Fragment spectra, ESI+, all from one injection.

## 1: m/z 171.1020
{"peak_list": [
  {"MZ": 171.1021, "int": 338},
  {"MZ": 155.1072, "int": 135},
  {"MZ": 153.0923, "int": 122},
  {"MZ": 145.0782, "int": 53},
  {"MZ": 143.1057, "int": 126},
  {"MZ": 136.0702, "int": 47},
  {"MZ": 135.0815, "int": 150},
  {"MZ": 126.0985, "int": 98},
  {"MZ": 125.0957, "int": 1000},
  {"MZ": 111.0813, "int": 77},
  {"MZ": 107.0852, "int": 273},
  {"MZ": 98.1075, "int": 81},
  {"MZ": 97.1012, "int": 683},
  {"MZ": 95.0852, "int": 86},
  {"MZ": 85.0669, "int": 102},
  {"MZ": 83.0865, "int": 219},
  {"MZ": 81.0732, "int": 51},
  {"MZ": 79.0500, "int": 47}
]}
Ion formula C9H15O3+; adduct and structure open. (p = 1.00). RT = 3.5 min.
Fragment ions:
  m/z 83.0865 C6H11+ (C3H4O3 lost)
  m/z 95.0852 C7H11+ (C2H4O3 lost)
  m/z 97.1012 C7H13+ (C2H2O3 lost)
  m/z 107.0852 C8H11+ (CH2O2 + H2O lost)
  m/z 111.0813 C7H11O+ (C2H4O2 lost)
  m/z 125.0957 C8H13O+ (CH2O2 lost)
  m/z 135.0815 C9H11O+ (2 H2O lost)
  m/z 143.1057 C8H15O2+ (CO lost)
  m/z 171.1021 C9H15O3+ (precursor)

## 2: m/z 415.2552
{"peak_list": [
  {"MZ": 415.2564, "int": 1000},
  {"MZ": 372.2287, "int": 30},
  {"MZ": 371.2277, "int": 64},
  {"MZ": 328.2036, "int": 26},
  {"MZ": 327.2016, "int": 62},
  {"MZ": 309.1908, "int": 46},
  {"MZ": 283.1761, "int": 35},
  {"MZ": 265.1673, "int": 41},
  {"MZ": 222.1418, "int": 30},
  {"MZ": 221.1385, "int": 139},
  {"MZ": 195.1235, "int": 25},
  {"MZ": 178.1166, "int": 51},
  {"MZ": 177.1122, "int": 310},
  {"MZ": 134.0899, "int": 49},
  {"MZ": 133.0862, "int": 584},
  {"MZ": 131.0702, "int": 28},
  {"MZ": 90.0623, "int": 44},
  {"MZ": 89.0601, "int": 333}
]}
Ion formula C18H39O10+; adduct and structure open. Possibly formed in the source. (p = 0.99). RT = 3.0 min.
Fragment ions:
  m/z 89.0601 C4H9O2+
  m/z 131.0702 C6H11O3+
  m/z 133.0862 C6H13O3+
  m/z 177.1122 C8H17O4+
  m/z 195.1235 C8H19O5+
  m/z 221.1385 C10H21O5+
  m/z 283.1761 C12H27O7+
  m/z 309.1908 C14H29O7+
  m/z 327.2016 C14H31O8+ (C4H8O2 lost)
  m/z 371.2277 C16H35O9+ (C2H4O lost)
  m/z 415.2564 C18H39O10+ (precursor)

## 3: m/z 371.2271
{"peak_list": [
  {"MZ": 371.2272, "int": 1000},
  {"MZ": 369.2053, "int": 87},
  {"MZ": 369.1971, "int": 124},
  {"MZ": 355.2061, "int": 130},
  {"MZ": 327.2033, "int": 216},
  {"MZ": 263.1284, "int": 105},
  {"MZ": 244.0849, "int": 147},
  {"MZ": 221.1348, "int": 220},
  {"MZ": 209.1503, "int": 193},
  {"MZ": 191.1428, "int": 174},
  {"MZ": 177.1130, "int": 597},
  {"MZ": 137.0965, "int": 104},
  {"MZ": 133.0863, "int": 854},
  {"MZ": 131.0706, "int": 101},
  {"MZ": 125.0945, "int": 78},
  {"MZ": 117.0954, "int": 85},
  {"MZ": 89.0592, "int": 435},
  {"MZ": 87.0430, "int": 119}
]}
Ion formula C16H35O9+; adduct and structure open. (p = 0.98). RT = 2.9 min.
Fragment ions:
  m/z 87.0430 C4H7O2+
  m/z 89.0592 C4H9O2+
  m/z 131.0706 C6H11O3+
  m/z 133.0863 C6H13O3+
  m/z 137.0965 C9H13O+
  m/z 177.1130 C8H17O4+
  m/z 191.1428 C13H19O+
  m/z 327.2033 C14H31O8+ (C2H4O lost)
  m/z 371.2272 C16H35O9+ (precursor)

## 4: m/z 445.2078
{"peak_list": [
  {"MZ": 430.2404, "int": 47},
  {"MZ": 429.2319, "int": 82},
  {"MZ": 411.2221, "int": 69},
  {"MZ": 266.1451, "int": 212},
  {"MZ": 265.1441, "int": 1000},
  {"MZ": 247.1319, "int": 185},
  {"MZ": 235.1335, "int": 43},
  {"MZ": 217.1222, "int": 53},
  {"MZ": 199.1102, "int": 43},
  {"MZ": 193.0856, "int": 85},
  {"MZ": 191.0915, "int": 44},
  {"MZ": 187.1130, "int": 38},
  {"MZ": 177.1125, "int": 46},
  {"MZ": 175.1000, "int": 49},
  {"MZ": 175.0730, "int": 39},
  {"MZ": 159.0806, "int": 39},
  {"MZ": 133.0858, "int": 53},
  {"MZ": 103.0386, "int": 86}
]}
Level 3: C21H32O10 | [M+H]+ | CC(C=CC1(O)C2(C)COC1(C)CC(OC1OC(CO)C(O)C(O)C1O)C2)=CC(=O)O or isomer. Belongs to Lipids and lipid-like molecules / Prenol lipids. RT = 3.1 min.
Fragment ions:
  m/z 187.1130 C13H15O+
  m/z 193.0856 C11H13O3+
  m/z 217.1222 C14H17O2+
  m/z 235.1335 C14H19O3+
  m/z 247.1319 C15H19O3+
  m/z 265.1441 C15H21O4+

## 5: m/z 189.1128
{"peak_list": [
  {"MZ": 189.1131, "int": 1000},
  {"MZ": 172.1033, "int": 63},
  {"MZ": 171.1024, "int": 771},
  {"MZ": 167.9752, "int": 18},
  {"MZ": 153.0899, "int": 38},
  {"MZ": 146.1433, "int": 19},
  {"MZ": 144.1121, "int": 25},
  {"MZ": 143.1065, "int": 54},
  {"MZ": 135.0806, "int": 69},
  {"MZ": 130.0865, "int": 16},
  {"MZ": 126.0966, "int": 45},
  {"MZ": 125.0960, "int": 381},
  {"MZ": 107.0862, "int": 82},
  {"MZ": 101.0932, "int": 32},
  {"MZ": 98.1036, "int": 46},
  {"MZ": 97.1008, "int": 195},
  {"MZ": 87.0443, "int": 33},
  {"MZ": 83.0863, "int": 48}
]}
Level 2: Azelaic acid | C9H16O4 | [M+H]+ | O=C(O)CCCCCCCC(=O)O. RT = 3.6 min.
Fragment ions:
  m/z 83.0863 C6H11+
  m/z 97.1008 C7H13+ (C2H4O4 lost)
  m/z 107.0862 C8H11+ (CH6O4 lost)
  m/z 125.0960 C8H13O+ (CH2O2 + H2O lost)
  m/z 135.0806 C9H11O+ (3 H2O lost)
  m/z 143.1065 C8H15O2+ (CH2O2 lost)
  m/z 171.1024 C9H15O3+ (H2O lost)
  m/z 189.1131 C9H17O4+ (precursor)

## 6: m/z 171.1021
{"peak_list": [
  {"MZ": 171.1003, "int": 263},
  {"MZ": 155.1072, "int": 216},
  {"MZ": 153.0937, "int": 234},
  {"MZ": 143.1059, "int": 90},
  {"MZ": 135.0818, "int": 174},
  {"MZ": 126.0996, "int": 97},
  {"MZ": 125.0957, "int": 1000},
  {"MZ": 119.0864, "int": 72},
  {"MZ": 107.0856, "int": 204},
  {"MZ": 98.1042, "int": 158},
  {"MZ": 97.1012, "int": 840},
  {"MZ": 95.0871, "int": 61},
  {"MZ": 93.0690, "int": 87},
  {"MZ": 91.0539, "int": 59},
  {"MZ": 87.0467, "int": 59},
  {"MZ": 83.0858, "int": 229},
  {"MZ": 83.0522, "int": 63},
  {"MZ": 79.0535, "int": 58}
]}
Ion formula C9H15O3+; adduct and structure open. (p = 0.98). RT = 3.6 min.
Fragment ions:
  m/z 79.0535 C6H7+ (C3H8O3 lost)
  m/z 83.0858 C6H11+ (C3H4O3 lost)
  m/z 91.0539 C7H7+ (C2H8O3 lost)
  m/z 93.0690 C7H9+ (C2H6O3 lost)
  m/z 97.1012 C7H13+ (C2H2O3 lost)
  m/z 107.0856 C8H11+ (CH2O2 + H2O lost)
  m/z 125.0957 C8H13O+ (CH2O2 lost)
  m/z 143.1059 C8H15O2+ (CO lost)
  m/z 171.1003 C9H15O3+ (precursor)

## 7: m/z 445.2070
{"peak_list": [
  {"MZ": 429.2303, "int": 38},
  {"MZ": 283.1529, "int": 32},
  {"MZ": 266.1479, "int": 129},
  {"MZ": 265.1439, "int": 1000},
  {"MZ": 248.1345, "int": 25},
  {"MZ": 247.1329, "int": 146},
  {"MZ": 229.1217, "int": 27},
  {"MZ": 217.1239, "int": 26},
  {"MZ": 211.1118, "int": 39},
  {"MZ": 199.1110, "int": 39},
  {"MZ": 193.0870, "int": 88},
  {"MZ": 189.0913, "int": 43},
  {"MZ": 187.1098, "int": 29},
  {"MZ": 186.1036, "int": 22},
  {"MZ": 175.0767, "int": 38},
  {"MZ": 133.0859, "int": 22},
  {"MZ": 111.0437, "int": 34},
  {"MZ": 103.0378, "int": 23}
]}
C21H32O10, [M+H]+: CC(C=CC1(O)C2(C)COC1(C)CC(OC1OC(CO)C(O)C(O)C1O)C2)=CC(=O)O or an isomer (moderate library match). (Lipids and lipid-like molecules > Prenol lipids). RT = 3.0 min.
Fragment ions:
  m/z 111.0437 C6H7O2+
  m/z 193.0870 C11H13O3+
  m/z 199.1110 C14H15O+
  m/z 211.1118 C15H15O+
  m/z 229.1217 C15H17O2+
  m/z 247.1329 C15H19O3+
  m/z 265.1439 C15H21O4+

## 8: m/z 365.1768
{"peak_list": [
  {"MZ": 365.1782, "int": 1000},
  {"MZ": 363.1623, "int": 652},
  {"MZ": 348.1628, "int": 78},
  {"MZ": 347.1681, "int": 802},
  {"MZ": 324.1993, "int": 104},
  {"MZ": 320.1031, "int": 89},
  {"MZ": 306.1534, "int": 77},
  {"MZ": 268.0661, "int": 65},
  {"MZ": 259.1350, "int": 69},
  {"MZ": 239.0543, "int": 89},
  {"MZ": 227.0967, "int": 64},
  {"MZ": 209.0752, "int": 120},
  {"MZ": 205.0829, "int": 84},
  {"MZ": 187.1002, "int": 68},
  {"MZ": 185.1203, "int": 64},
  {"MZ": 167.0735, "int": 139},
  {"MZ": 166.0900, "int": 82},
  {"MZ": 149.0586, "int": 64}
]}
Formula C21H21FN4O ([M+H]+), rings plus double bonds: 13. No structure assigned. RT = 2.8 min.
Fragment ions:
  m/z 166.0900 C9H11FN2+•
  m/z 167.0735 C7H8FN4+
  m/z 185.1203 C8H14FN4+
  m/z 187.1002 C7H12FN4O+
  m/z 209.0752 C15H10F+
  m/z 227.0967 C14H12FN2+
  m/z 259.1350 C14H16FN4+
  m/z 347.1681 C21H20FN4+ (H2O lost)
  m/z 365.1782 C21H22FN4O+ (precursor)

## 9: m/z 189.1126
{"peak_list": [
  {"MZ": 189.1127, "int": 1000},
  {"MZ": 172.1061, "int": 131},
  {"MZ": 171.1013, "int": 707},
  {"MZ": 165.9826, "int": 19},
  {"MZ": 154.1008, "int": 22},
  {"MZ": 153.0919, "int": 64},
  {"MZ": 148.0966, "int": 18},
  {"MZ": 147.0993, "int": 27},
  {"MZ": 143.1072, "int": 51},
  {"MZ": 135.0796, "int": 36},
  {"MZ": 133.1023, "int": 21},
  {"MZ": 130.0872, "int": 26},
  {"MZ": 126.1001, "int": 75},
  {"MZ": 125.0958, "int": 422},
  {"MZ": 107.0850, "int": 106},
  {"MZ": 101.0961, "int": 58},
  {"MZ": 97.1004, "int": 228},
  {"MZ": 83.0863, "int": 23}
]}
[M+H]+ of Azelaic acid (C9H16O4); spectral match. O=C(O)CCCCCCCC(=O)O Shorthand FA 9:1;O2. RT = 3.5 min.
Fragment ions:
  m/z 83.0863 C6H11+
  m/z 97.1004 C7H13+ (C2H4O4 lost)
  m/z 101.0961 C6H13O+ (C3H4O3 lost)
  m/z 107.0850 C8H11+ (CH6O4 lost)
  m/z 125.0958 C8H13O+ (CH2O2 + H2O lost)
  m/z 135.0796 C9H11O+ (3 H2O lost)
  m/z 143.1072 C8H15O2+ (CH2O2 lost)
  m/z 153.0919 C9H13O2+ (2 H2O lost)
  m/z 171.1013 C9H15O3+ (H2O lost)
  m/z 189.1127 C9H17O4+ (precursor)

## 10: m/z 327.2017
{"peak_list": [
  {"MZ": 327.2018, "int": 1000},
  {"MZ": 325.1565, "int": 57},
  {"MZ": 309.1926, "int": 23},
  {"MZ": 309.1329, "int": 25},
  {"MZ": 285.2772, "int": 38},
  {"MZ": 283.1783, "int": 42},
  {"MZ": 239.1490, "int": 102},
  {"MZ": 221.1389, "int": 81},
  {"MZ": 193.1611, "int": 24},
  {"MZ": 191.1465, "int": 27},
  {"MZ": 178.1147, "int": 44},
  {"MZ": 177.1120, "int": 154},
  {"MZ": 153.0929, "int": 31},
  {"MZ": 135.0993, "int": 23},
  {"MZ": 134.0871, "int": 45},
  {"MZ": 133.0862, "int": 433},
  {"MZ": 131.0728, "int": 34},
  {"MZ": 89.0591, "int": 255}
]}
heptaethylene glycol, OCCOCCOCCOCCOCCOCCOCCO or a close isomer (C14H30O8, [M+H]+). Class: Organooxygen compounds. (p = 0.93). RT = 2.8 min.
Fragment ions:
  m/z 89.0591 C4H9O2+
  m/z 133.0862 C6H13O3+
  m/z 177.1120 C8H17O4+
  m/z 221.1389 C10H21O5+
  m/z 239.1490 C10H23O6+ (C4H8O2 lost)
  m/z 309.1926 C14H29O7+ (H2O lost)
  m/z 327.2018 C14H31O8+ (precursor)
Ranked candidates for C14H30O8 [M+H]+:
  heptaethylene glycol, OCCOCCOCCOCCOCCOCCOCCO (0.45)
  other (0.55)

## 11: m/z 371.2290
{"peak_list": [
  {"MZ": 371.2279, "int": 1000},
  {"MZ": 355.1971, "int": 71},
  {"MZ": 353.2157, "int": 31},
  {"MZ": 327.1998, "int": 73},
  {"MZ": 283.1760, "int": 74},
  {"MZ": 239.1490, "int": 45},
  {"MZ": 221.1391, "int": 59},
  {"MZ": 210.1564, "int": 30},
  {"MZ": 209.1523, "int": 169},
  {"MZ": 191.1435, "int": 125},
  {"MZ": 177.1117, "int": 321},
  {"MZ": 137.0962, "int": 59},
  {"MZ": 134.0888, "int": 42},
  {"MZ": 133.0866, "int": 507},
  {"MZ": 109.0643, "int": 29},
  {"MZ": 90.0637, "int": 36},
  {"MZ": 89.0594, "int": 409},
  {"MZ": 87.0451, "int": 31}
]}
Ion formula C16H35O9+; adduct and structure open. (p = 1.00). RT = 3.0 min.
Fragment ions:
  m/z 87.0451 C4H7O2+
  m/z 89.0594 C4H9O2+
  m/z 109.0643 C7H9O+
  m/z 133.0866 C6H13O3+
  m/z 137.0962 C9H13O+
  m/z 177.1117 C8H17O4+
  m/z 191.1435 C13H19O+
  m/z 209.1523 C13H21O2+
  m/z 221.1391 C10H21O5+
  m/z 239.1490 C10H23O6+
  m/z 283.1760 C12H27O7+ (C4H8O2 lost)
  m/z 327.1998 C14H31O8+ (C2H4O lost)
  m/z 353.2157 C16H33O8+ (H2O lost)
  m/z 355.1971 C15H31O9+ (CH4 lost)
  m/z 371.2279 C16H35O9+ (precursor)

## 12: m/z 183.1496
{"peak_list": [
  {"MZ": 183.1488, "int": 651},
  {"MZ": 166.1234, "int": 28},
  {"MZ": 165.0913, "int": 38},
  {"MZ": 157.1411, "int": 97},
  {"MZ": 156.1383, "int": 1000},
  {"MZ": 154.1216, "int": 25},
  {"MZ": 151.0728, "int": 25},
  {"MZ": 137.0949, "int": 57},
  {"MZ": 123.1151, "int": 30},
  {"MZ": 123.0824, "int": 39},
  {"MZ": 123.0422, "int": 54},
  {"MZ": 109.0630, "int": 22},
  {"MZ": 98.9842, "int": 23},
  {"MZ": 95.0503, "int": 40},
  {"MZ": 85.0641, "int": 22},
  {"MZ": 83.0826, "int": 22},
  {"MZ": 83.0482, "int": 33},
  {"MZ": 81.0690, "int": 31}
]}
Ion C10H19N2O+, likely [M+H]+ of C10H18N2O; structure open. (p = 0.91). RT = 3.4 min.
Fragment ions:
  m/z 156.1383 C9H18NO+ (HCN lost)
  m/z 183.1488 C10H19N2O+ (precursor)
Ranked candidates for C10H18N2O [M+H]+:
  2-methyl-2-(oxolan-2-ylmethylamino)butanenitrile, CCC(C)(C#N)NCC1CCCO1 (0.04)
  2-(oxolan-2-ylmethylamino)pentanenitrile, CCCC(C#N)NCC1CCCO1 (0.03)
  CN(CC1CCCO1)C(C)(C)C#N (0.03)
  other (0.90)

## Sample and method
Listed for the study as a whole: Homo sapiens, environmental samples
Mass spectrometer: maXis
Preparation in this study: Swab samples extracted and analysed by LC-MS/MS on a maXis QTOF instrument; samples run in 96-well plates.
Material: house wall surface
Title: Amazon skin and environmental samples
